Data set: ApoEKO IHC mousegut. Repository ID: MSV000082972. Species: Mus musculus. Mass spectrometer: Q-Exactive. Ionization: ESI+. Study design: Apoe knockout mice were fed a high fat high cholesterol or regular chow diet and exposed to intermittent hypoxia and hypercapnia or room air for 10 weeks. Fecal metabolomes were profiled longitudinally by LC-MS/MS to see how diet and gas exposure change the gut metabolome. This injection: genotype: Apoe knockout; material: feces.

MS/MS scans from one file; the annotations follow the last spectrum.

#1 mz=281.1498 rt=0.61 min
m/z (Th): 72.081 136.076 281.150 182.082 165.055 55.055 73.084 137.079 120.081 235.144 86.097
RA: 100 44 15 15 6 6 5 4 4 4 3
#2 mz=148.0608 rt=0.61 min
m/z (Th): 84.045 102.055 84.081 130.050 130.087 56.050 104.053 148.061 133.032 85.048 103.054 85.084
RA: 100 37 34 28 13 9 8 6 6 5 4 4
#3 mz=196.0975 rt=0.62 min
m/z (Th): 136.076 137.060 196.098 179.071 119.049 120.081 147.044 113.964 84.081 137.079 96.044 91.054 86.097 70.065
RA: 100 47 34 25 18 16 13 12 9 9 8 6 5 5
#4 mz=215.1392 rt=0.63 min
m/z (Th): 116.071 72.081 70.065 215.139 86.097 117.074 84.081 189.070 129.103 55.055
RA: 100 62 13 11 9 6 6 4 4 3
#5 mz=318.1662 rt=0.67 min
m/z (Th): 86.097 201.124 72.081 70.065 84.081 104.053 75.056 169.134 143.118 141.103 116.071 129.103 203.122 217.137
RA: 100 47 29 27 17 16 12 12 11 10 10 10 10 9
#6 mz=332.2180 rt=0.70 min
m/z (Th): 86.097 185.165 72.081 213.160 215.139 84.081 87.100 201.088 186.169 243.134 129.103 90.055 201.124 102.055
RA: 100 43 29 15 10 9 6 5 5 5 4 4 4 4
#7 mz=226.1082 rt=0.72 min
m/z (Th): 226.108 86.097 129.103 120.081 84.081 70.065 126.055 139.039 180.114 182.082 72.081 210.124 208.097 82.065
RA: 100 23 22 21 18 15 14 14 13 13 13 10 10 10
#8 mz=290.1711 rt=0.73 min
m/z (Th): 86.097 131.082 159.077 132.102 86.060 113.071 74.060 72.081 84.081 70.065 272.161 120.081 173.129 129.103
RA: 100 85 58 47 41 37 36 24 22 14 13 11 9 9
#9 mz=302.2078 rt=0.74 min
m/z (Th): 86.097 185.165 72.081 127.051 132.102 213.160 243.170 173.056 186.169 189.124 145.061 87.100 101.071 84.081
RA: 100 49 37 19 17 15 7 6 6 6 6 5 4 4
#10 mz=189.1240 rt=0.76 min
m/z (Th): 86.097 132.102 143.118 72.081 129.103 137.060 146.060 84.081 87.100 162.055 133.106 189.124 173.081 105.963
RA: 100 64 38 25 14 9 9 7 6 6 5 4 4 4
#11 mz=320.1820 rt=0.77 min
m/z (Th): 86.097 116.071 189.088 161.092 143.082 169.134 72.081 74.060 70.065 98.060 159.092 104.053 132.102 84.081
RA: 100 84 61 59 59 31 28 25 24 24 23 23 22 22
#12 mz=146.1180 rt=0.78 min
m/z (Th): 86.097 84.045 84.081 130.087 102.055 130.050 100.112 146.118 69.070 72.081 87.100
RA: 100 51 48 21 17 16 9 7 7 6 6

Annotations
1 (281.1498): C14H20N2O4, seen as [M+H]+. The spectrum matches Val-Tyr, CC(C)C(N)C(=O)NC(Cc1ccc(O)cc1)C(=O)O (MSI level 2).
Fragment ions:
m/z 55.055 C4H7+
m/z 72.081 C4H10N+ valine immonium
m/z 136.076 C8H10NO+ tyrosine immonium
m/z 165.055 C9H9O3+ loss of C5H12N2O
m/z 182.082 C9H12NO3+ loss of C5H9NO
m/z 235.144 C13H19N2O2+ loss of CH2O2
m/z 281.150 precursor
2 (148.0608): Formula C5H9NO4, ion [M+H]+. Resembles glutamic acid (NC(CCC(=O)O)C(=O)O) but not peak for peak; possibly an isomer.
Fragment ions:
m/z 56.050 C3H6N+ loss of C2H4O4
m/z 84.045 C4H6NO+ loss of CH2O2 + H2O
m/z 102.055 C4H8NO2+ loss of CH2O2
m/z 130.050 C5H8NO3+ loss of H2O
m/z 148.061 precursor
3 (196.0975): Tentative: Tyrosine methyl ester (C10H13NO3, [M+H]+), C(=O)(OC)C(N)Cc1ccc(O)cc1, or a close isomer.
Fragment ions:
m/z 91.054 C7H7+ loss of C3H7NO3
m/z 119.049 C8H7O+ loss of C2H7NO2
m/z 136.076 C8H10NO+ loss of C2H4O2
m/z 137.060 C8H9O2+ loss of C2H5NO
m/z 147.044 C9H7O2+ loss of CH7NO
m/z 179.071 C10H11O3+ loss of NH3
m/z 196.098 precursor
4 (215.1392): Level 2: Valylproline | C10H18N2O3 | [M+H]+ | CC(C)C(N)C(=O)N1CCCC1C(=O)O Stereochemistry is not determined. (Carboxylic acids and derivatives).
Fragment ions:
m/z 55.055 C4H7+ loss of C6H12N2O3
m/z 70.065 C4H8N+ pyrrolinium (proline/pyrrolidine immonium)
m/z 72.081 C4H10N+ valine immonium
m/z 84.081 C5H10N+ loss of C5H9NO3
m/z 86.097 C5H12N+ loss of C5H7NO3
m/z 116.071 C5H10NO2+ loss of C5H9NO
m/z 129.103 C6H13N2O+ loss of C4H6O2
m/z 215.139 precursor
5 (318.1662): C13H24N3O6+; most likely C13H23N3O6 as [M+H]+. No structure assigned.
Fragment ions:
m/z 70.065 C4H8N+
m/z 72.081 C4H10N+
m/z 75.056 C2H7N2O+
m/z 84.081 C5H10N+
m/z 86.097 C5H12N+
m/z 116.071 C5H10NO2+
m/z 129.103 C6H13N2O+ loss of C7H11NO5
m/z 141.103 C7H13N2O+ loss of C6H11NO5
m/z 143.118 C7H15N2O+ loss of C6H9NO5
m/z 169.134 C9H17N2O+ loss of C4H7NO5
m/z 201.124 C9H17N2O3+ loss of C4H7NO3
6 (332.2180): C15H30N3O5+; most likely C15H29N3O5 as [M+H]+. No structure assigned.
Fragment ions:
m/z 72.081 C4H10N+
m/z 84.081 C5H10N+
m/z 86.097 C5H12N+
m/z 129.103 C6H13N2O+
m/z 185.165 C10H21N2O+ loss of C5H9NO4
m/z 201.088 C8H13N2O4+ loss of C7H17NO
m/z 213.160 C11H21N2O2+ loss of C4H9NO3
m/z 215.139 C10H19N2O3+ loss of C5H11NO2
m/z 243.134 C11H19N2O4+ loss of C4H11NO
7 (226.1082): Composition C11H16NO4+; not identified further.
Fragment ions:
m/z 70.065 C4H8N+ loss of C7H8O4
m/z 72.081 C4H10N+ loss of C7H6O4
m/z 82.065 C5H8N+ loss of C6H8O4
m/z 84.081 C5H10N+ loss of C6H6O4
m/z 86.097 C5H12N+ loss of C6H4O4
m/z 120.081 C8H10N+ loss of C3H6O4
m/z 126.055 C6H8NO2+ loss of C5H8O2
m/z 139.039 C7H7O3+ loss of C4H9NO
m/z 182.082 C9H12NO3+ loss of C2H4O
m/z 208.097 C11H14NO3+ loss of H2O
m/z 226.108 precursor
8 (290.1711): C12H24N3O5+; most likely C12H23N3O5 as [M+H]+. No structure assigned. Class: Carboxylic acids and derivatives. (p = 0.96).
Fragment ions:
m/z 70.065 C4H8N+
m/z 72.081 C4H10N+
m/z 74.060 C3H8NO+
m/z 84.081 C5H10N+
m/z 86.060 C4H8NO+
m/z 86.097 C5H12N+
m/z 113.071 C5H9N2O+ loss of C7H15NO4
m/z 120.081 C8H10N+ loss of C4H14N2O5
m/z 129.103 C6H13N2O+ loss of C6H11NO4
m/z 131.082 C5H11N2O2+ loss of C7H13NO3
m/z 132.102 C6H14NO2+ loss of C6H10N2O3
m/z 159.077 C6H11N2O3+ loss of C6H13NO2
m/z 173.129 C8H17N2O2+ loss of C4H7NO3
m/z 272.161 C12H22N3O4+ loss of H2O
Possible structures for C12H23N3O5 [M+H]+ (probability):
29% Thr-Gly-Leu, CC(C)CC(NC(=O)CNC(=O)C(N)C(C)O)C(=O)O
13% Thr-Gly-Ile, CCC(C)C(NC(=O)CNC(=O)C(N)C(C)O)C(=O)O
58% none of these
9 (302.2078): C14H28N3O4+; most likely C14H27N3O4 as [M+H]+. No structure assigned.
Fragment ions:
m/z 72.081 C4H10N+
m/z 84.081 C5H10N+
m/z 86.097 C5H12N+
m/z 101.071 C4H9N2O+
m/z 127.051 C5H7N2O2+ loss of C9H21NO2
m/z 132.102 C6H14NO2+ loss of C8H14N2O2
m/z 145.061 C5H9N2O3+ loss of C9H19NO
m/z 173.056 C6H9N2O4+ loss of C8H19N
m/z 185.165 C10H21N2O+ loss of C4H7NO3
m/z 189.124 C8H17N2O3+ loss of C6H11NO
m/z 213.160 C11H21N2O2+ loss of C3H7NO2
m/z 243.170 C12H23N2O3+ loss of C2H5NO
Possible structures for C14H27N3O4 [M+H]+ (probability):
6% Ile-Val-Ala, CCC(C)C(N)C(=O)NC(C(=O)NC(C)C(=O)O)C(C)C
4% Val-Ile-Ala, CCC(C)C(NC(=O)C(N)C(C)C)C(=O)NC(C)C(=O)O
90% none of these
10 (189.1240): C8H17N2O3+; most likely C8H16N2O3 as [M+H]+. No structure assigned. Class: Carboxylic acids and derivatives.
Fragment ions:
m/z 72.081 C4H10N+ loss of C4H7NO3
m/z 84.081 C5H10N+ loss of C3H7NO3
m/z 86.097 C5H12N+ loss of C3H5NO3
m/z 129.103 C6H13N2O+ loss of C2H4O2
m/z 132.102 C6H14NO2+ loss of C2H3NO
m/z 143.118 C7H15N2O+ loss of CH2O2
m/z 189.124 precursor
Possible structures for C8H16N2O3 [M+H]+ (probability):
14% Gly-Ile, CCC(C)C(NC(=O)CN)C(=O)O
7% Gly-Leu, CC(C)CC(NC(=O)CN)C(=O)O
79% none of these
11 (320.1820): C13H26N3O6+; most likely C13H25N3O6 as [M+H]+. No structure assigned. Class: Carboxylic acids and derivatives. (p = 0.98).
Fragment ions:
m/z 70.065 C4H8N+
m/z 72.081 C4H10N+
m/z 74.060 C3H8NO+
m/z 84.081 C5H10N+
m/z 86.097 C5H12N+
m/z 98.060 C5H8NO+
m/z 116.071 C5H10NO2+
m/z 132.102 C6H14NO2+ loss of C7H12N2O4
m/z 143.082 C6H11N2O2+ loss of C7H15NO4
m/z 159.092 C10H11N2+ loss of C3H15NO6
m/z 161.092 C6H13N2O3+ loss of C7H13NO3
m/z 169.134 C9H17N2O+ loss of C4H9NO5
m/z 189.088 C7H13N2O4+ loss of C6H13NO2
Possible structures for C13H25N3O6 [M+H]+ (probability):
11% Ser-Thr-Ile, CCC(C)C(NC(=O)C(NC(=O)C(N)CO)C(C)O)C(=O)O
9% Ser-Thr-Leu, CC(C)CC(NC(=O)C(NC(=O)C(N)CO)C(C)O)C(=O)O
80% none of these
12 (146.1180): Composition C7H16NO2+; not identified further. Class: Carboxylic acids and derivatives. (p = 1.00).
Fragment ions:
m/z 69.070 C5H9+ loss of C2H7NO2
m/z 72.081 C4H10N+ loss of C3H6O2
m/z 84.045 C4H6NO+ loss of C3H10O
m/z 84.081 C5H10N+ loss of C2H6O2
m/z 86.097 C5H12N+ loss of C2H4O2
m/z 100.112 C6H14N+ loss of CH2O2
m/z 102.055 C4H8NO2+ loss of C3H8
m/z 130.087 C6H12NO2+ loss of CH4
m/z 146.118 precursor
